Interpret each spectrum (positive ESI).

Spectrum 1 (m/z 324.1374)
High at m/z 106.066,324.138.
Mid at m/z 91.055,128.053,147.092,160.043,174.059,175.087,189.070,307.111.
The ion is C15H22N3O3S+. (p = 1.00). Observed at 278 s.
Annotated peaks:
- 91.055: C7H7+
- 106.066: C7H8N+
- 128.053: C6H10NS+ (loss of C9H12N2O3)
- 147.092: C9H11N2+ (loss of C6H11NO3S)
- 160.043: C6H10NO2S+ (loss of C9H12N2O)
- 174.059: C7H12NO2S+ (loss of C8H10N2O)
- 175.087: C10H11N2O+ (loss of C5H11NO2S)
- 189.070: C7H13N2O2S+ (loss of C8H9NO)
- 324.138: C15H22N3O3S+ (precursor)

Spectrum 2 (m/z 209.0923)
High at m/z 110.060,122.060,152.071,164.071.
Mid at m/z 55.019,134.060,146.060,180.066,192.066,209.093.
The ion is C10H13N2O3+. (p = 1.00). Observed at 160 s.
Chance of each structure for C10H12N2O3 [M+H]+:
- Formyl-5-hydroxykynurenamine, NCCC(=O)c1cc(O)ccc1NC=O: 25%
- none of these: 75%
Annotated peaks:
- 55.019: C3H3O+ (loss of C7H10N2O2)
- 110.060: C6H8NO+ (loss of C4H5NO2)
- 122.060: C7H8NO+ (loss of C3H5NO2)
- 134.060: C8H8NO+ (loss of C2H5NO2)
- 146.060: C9H8NO+ (loss of CH5NO2)
- 152.071: C8H10NO2+ (loss of C2H3NO)
- 164.071: C9H10NO2+ (loss of CH3NO)
- 180.066: C9H10NO3+ (loss of CH3N)
- 192.066: C10H10NO3+ (loss of NH3)
- 209.093: C10H13N2O3+ (precursor)

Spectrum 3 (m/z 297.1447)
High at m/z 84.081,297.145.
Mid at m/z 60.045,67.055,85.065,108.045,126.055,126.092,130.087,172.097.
The ion is C14H21N2O5+. (p = 1.00). Observed at 110 s.
Chance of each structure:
- CC(=O)NC(CCCC[n+]1ccc(CO)c(O)c1)C(=O)O as [M]+: 10%
- CC(=O)NC(CCCC[n+]1cc(O)cc(CO)c1)C(=O)O as [M]+: 8%
- CC(=O)NC(CCCC[n+]1cc([O-])ccc1CO)C(=O)O as [M]+: 7%
- none of these: 75%
Annotated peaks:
- 60.045: C2H6NO+
- 67.055: C5H7+
- 84.081: C5H10N+
- 85.065: C5H9O+
- 108.045: C6H6NO+ (loss of C8H15NO4)
- 126.055: C6H8NO2+ (loss of C8H13NO3)
- 126.092: C7H12NO+ (loss of C7H9NO4)
- 130.087: C6H12NO2+ (loss of C8H9NO3)
- 172.097: C8H14NO3+ (loss of C6H7NO2)
- 297.145: C14H21N2O5+ (precursor)

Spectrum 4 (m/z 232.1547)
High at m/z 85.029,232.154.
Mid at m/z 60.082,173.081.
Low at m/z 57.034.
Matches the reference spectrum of CAR 4:0: C11H22NO4, ion [M]+. Observed at 272 s.
Annotated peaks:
- 57.034: C3H5O+ (loss of C8H17NO3)
- 60.082: C3H10N+ (loss of C8H12O4)
- 85.029: C4H5O2+ (loss of C7H17NO2)
- 173.081: C8H13O4+ (loss of C3H9N)
- 232.154: C11H22NO4+ (precursor)

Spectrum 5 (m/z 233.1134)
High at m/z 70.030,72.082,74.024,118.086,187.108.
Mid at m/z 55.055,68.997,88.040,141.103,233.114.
Ion C9H17N2O5+, likely [M+H]+ of C9H16N2O5; structure open. (p = 0.97). Observed at 120 s.
Chance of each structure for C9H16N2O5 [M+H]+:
- CC(C)C(NC(=O)CC(N)C(=O)O)C(=O)O: 46%
- Aspartyl-Valine, CC(C)C(NC(=O)C(N)CC(=O)O)C(=O)O: 17%
- none of these: 37%
Annotated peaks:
- 55.055: C4H7+ (loss of C5H10N2O5)
- 68.997: C3HO2+ (loss of C6H16N2O3)
- 70.030: C3H4NO+ (loss of C6H13NO4)
- 72.082: C4H10N+ (loss of C5H7NO5)
- 74.024: C2H4NO2+ (loss of C7H13NO3)
- 88.040: C3H6NO2+ (loss of C6H11NO3)
- 118.086: C5H12NO2+ (loss of C4H5NO3)
- 141.103: C7H13N2O+ (loss of C2H4O4)
- 187.108: C8H15N2O3+ (loss of CH2O2)
- 233.114: C9H17N2O5+ (precursor)

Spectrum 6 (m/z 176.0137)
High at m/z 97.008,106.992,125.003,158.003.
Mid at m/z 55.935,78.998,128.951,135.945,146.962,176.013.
No confident match or formula. Observed at 204 s.

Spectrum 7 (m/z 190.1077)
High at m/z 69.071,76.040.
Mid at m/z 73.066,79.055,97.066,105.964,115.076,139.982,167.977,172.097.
The ion is C8H16NO4+. Likely class: Carboxylic acids and derivatives. (p = 1.00). Observed at 255 s.
Annotated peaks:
- 69.071: C5H9+ (loss of C3H7NO4)
- 73.066: C4H9O+ (loss of C4H7NO3)
- 76.040: C2H6NO2+ (loss of C6H10O2)
- 79.055: C6H7+ (loss of C2H9NO4)
- 97.066: C6H9O+ (loss of C2H7NO3)
- 115.076: C6H11O2+ (loss of C2H5NO2)
- 172.097: C8H14NO3+ (loss of H2O)

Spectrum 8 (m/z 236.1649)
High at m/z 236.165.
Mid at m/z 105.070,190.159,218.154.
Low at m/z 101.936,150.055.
Ion C14H22NO2+, likely [M+H]+ of C14H21NO2; structure open. (p = 0.91). Observed at 315 s.
Chance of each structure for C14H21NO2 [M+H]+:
- 4-methyl-2-(2-phenylethylamino)pentanoic acid, CC(C)CC(NCCc1ccccc1)C(=O)O: 35%
- none of these: 65%
Annotated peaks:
- 105.070: C8H9+ (loss of C6H13NO2)
- 150.055: C8H8NO2+ (loss of C6H14)
- 190.159: C13H20N+ (loss of CH2O2)
- 218.154: C14H20NO+ (loss of H2O)
- 236.165: C14H22NO2+ (precursor)

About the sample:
Source: Mus musculus domesticus
MS platform: Q Exactive
Study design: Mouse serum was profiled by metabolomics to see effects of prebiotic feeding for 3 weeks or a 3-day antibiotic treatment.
Material: serum
Study: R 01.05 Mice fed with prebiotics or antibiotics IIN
Keywords: Mice serum, antibiotics, prebiotics
